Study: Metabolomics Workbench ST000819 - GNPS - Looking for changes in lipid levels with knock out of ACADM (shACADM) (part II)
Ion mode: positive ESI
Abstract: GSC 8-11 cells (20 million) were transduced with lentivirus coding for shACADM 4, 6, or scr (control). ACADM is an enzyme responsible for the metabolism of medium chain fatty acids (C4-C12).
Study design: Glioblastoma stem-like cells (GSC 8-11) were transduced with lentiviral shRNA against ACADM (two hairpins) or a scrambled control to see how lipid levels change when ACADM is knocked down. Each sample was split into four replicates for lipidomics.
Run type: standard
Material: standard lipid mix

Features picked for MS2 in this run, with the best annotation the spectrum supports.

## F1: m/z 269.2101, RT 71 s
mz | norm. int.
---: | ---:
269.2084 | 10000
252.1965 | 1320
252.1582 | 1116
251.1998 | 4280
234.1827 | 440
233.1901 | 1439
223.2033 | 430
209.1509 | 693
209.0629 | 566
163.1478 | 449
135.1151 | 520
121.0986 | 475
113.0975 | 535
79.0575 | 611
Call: Composition C16H29O3+; not identified further.
Assigned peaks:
135.1151: C10H15+
163.1478: C12H19+
223.2033: C15H27O+ (CH2O2 lost)
233.1901: C16H25O+ (2 H2O lost)
251.1998: C16H27O2+ (H2O lost)
269.2084: C16H29O3+ (precursor)

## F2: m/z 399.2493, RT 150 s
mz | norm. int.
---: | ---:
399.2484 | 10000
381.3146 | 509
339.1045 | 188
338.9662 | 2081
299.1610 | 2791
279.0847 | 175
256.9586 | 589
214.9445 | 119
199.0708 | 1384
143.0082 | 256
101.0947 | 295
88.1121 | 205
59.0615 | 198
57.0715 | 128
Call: [M+H]+ of C18H39O7P: Tri(butoxyethyl)phosphate, CCCCOCCOP(=O)(OCCOCCCC)OCCOCCCC, or an isomer much like it. Class: Organic phosphoric acids and derivatives.
Assigned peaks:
101.0947: C6H13O+
199.0708: C6H16O5P+
299.1610: C12H28O6P+
399.2484: C18H40O7P+ (precursor)
Structure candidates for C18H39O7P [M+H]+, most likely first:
Tri(butoxyethyl)phosphate, CCCCOCCOP(=O)(OCCOCCCC)OCCOCCCC 0.48
something else 0.52

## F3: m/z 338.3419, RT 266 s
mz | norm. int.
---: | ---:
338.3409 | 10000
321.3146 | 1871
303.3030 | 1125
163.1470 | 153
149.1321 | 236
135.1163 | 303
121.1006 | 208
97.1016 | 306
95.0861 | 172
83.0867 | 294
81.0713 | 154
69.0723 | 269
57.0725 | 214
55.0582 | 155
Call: Lipid FA 22:1 amide (C22H43NO, [M+H]+), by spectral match. Double-bond position and branching are not determined. (fatty acid amide).
Assigned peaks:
83.0867: C6H11+
95.0861: C7H11+
97.1016: C7H13+
121.1006: C9H13+
135.1163: C10H15+
149.1321: C11H17+
163.1470: C12H19+
303.3030: C22H39+ (H2O + NH3 lost)
321.3146: C22H41O+ (NH3 lost)
338.3409: C22H44NO+ (precursor)

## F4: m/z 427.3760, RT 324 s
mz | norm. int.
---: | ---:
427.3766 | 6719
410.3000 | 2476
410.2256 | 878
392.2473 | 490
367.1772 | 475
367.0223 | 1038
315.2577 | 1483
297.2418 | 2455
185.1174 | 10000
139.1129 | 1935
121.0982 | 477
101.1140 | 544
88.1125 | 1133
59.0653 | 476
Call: Likely formula C26H50O4 ([M+H]+, ion C26H51O4+). Class: Fatty Acyls.
Assigned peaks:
185.1174: C10H17O3+
297.2418: C18H33O3+
427.3766: C26H51O4+ (precursor)

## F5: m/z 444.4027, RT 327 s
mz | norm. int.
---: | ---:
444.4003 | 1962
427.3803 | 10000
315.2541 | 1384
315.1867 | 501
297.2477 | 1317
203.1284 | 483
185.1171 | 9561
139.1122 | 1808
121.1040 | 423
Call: Likely formula C26H50O4 ([M+NH4]+, ion C26H54NO4+). Class: Fatty Acyls.
Assigned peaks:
139.1122: C9H15O+
185.1171: C10H17O3+
203.1284: C10H19O4+
315.2541: C18H35O4+
427.3803: C26H51O4+ (NH3 lost)
444.4003: C26H54NO4+ (precursor)
Structure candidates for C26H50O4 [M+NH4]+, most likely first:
Dioctyl sebacate, CCCCCCCCOC(=O)CCCCCCCCC(=O)OCCCCCCCC 0.30
bis (2ethylhexyl) sebacate, CCCCC(CC)COC(=O)CCCCCCCCC(=O)OCC(CC)CCCC 0.09
bis(6-methylheptyl) decanedioate, CC(C)CCCCCOC(=O)CCCCCCCCC(=O)OCCCCCC(C)C 0.07
something else 0.54

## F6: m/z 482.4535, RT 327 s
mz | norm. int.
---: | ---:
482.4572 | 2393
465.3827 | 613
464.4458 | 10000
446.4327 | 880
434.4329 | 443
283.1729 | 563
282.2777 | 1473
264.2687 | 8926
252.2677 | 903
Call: Cer 18:1;O2/12:0, C30H59NO3, [M+H]+; ceramide by its class-specific fragments.
Assigned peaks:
252.2677: C17H34N+
264.2687: C18H34N+
282.2777: C18H36NO+
434.4329: C29H56NO+ (CH4O2 lost)
446.4327: C30H56NO+ (2 H2O lost)
464.4458: C30H58NO2+ (H2O lost)
482.4572: C30H60NO3+ (precursor)

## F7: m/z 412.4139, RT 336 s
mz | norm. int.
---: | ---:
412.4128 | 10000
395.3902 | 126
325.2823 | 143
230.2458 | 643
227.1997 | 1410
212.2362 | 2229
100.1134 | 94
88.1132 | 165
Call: Likely formula C26H53NO2 ([M+H]+, ion C26H54NO2+). Class: Fatty Acyls.
Assigned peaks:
88.1132: C5H14N+
212.2362: C14H30N+
227.1997: C14H27O2+
230.2458: C14H32NO+
395.3902: C26H51O2+ (NH3 lost)
412.4128: C26H54NO2+ (precursor)
Structure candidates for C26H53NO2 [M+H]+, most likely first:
CCCCCCCCCCCCNCCOC(=O)CCCCCCCCCCC (in silico) 0.14
something else 0.86

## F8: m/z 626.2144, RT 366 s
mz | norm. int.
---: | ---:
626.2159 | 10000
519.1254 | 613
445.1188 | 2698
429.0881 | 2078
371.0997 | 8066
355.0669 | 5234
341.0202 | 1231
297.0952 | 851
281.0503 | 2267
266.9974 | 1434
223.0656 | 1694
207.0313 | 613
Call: Formula only (level 4): C31H41NO8S, [M+K]+.
Assigned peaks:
207.0313: C7H11O5S+
626.2159: C31H41KNO8S+ (precursor)

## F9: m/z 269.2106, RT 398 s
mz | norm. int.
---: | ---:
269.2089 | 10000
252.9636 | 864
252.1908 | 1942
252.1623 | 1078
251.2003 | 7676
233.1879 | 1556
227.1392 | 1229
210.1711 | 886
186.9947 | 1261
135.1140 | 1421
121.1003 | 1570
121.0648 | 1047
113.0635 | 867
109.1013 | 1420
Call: Composition C16H29O3+; not identified further.
Assigned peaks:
109.1013: C8H13+
121.0648: C8H9O+
121.1003: C9H13+
233.1879: C16H25O+ (2 H2O lost)
251.2003: C16H27O2+ (H2O lost)
269.2089: C16H29O3+ (precursor)
Structure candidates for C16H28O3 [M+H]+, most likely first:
2-heptyl-6-hydroxy-2,3,6,7,8,9-hexahydrooxecin-10-one, CCCCCCCC1CC=CC(O)CCCC(=O)O1 0.10
something else 0.90

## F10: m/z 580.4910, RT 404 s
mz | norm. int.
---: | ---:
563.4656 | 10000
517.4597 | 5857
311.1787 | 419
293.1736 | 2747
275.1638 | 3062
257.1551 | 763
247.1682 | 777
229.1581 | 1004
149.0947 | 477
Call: Likely formula C35H62O5 ([M+NH4]+, ion C35H66NO5+).
Assigned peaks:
149.0947: C10H13O+
229.1581: C16H21O+
247.1682: C16H23O2+
257.1551: C17H21O2+
275.1638: C17H23O3+
293.1736: C17H25O4+
517.4597: C34H61O3+ (CH5NO2 lost)
563.4656: C35H63O5+ (NH3 lost)

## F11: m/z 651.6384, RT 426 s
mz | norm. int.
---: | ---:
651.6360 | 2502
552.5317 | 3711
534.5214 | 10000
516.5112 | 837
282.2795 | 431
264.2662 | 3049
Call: Lipid Cer 41:2;O2 (C41H79NO3, [M+NH4]+); chains and positions are not fixed.
Assigned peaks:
264.2662: C18H34N+
282.2795: C18H36NO+
534.5214: C35H68NO2+
552.5317: C35H70NO3+ (C6H13N lost)
651.6360: C41H83N2O3+ (precursor)

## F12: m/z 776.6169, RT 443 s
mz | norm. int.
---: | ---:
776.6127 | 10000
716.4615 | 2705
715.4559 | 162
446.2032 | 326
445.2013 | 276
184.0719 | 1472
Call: Level 3: PC 35:0 | C43H86NO8P | [M+H]+.
Assigned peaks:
184.0719: C5H15NO4P+
776.6127: C43H87NO8P+ (precursor)

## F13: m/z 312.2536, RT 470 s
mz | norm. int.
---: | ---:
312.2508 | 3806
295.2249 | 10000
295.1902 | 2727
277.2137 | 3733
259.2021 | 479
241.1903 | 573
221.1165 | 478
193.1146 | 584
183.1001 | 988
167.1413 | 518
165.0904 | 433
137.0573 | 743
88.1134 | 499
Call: Composition C18H34NO3+; not identified further.
Assigned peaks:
165.0904: C10H13O2+
167.1413: C11H19O+
183.1001: C10H15O3+
277.2137: C18H29O2+ (H2O + NH3 lost)
295.2249: C18H31O3+ (NH3 lost)
312.2508: C18H34NO3+ (precursor)
Structure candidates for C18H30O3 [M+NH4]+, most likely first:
6-(5-octylfuran-2-yl)hexanoic acid, CCCCCCCCc1ccc(CCCCCC(=O)O)o1 0.18
8-(5-hexylfuran-2-yl)octanoic acid, CCCCCCc1ccc(CCCCCCCC(=O)O)o1 0.03
something else 0.79

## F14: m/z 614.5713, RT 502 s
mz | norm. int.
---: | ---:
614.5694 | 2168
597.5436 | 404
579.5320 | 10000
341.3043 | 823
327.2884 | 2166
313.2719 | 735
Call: [M+NH4]+ of DG 34:0, C37H72O5 (rule-based lipid annotation).
Assigned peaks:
313.2719: C19H37O3+
327.2884: C20H39O3+
341.3043: C21H41O3+
579.5320: C37H71O4+ (H2O + NH3 lost)
597.5436: C37H73O5+ (NH3 lost)
614.5694: C37H76NO5+ (precursor)

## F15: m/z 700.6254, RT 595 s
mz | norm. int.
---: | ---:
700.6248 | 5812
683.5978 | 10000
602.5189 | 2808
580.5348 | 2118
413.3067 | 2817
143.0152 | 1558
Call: Composition C42H86NO4S+; not identified further.
Assigned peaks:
143.0152: C6H7O2S+
602.5189: C35H72NO4S+ (C7H14 lost)
683.5978: C42H83O4S+ (NH3 lost)
700.6248: C42H86NO4S+ (precursor)

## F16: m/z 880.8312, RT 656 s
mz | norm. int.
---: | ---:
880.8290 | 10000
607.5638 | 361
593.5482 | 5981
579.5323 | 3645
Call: Likely formula C55H106O6 ([M+NH4]+, ion C55H110NO6+). Class: Glycerolipids.
Assigned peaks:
579.5323: C37H71O4+
593.5482: C38H73O4+
607.5638: C39H75O4+
880.8290: C55H110NO6+ (precursor)

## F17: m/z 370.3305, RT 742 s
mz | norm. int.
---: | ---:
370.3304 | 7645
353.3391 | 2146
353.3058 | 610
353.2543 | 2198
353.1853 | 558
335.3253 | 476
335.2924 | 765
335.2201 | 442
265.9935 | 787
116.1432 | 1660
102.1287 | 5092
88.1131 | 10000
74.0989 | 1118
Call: Composition C22H44NO3+; not identified further.
Assigned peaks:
335.2924: C22H39O2+ (H2O + NH3 lost)
353.3058: C22H41O3+ (NH3 lost)
370.3304: C22H44NO3+ (precursor)

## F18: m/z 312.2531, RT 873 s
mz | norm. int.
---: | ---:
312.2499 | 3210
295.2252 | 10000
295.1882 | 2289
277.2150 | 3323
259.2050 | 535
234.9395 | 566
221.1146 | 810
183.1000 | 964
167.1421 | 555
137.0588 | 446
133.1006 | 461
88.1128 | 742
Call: Composition C18H34NO3+; not identified further.
Assigned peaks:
133.1006: C10H13+
137.0588: C8H9O2+
167.1421: C11H19O+
183.1000: C10H15O3+
259.2050: C18H27O+ (2 H2O + NH3 lost)
277.2150: C18H29O2+ (H2O + NH3 lost)
295.2252: C18H31O3+ (NH3 lost)
312.2499: C18H34NO3+ (precursor)
Structure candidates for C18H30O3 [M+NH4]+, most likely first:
6-(5-octylfuran-2-yl)hexanoic acid, CCCCCCCCc1ccc(CCCCCC(=O)O)o1 0.18
8-(5-hexylfuran-2-yl)octanoic acid, CCCCCCc1ccc(CCCCCCCC(=O)O)o1 0.03
something else 0.79
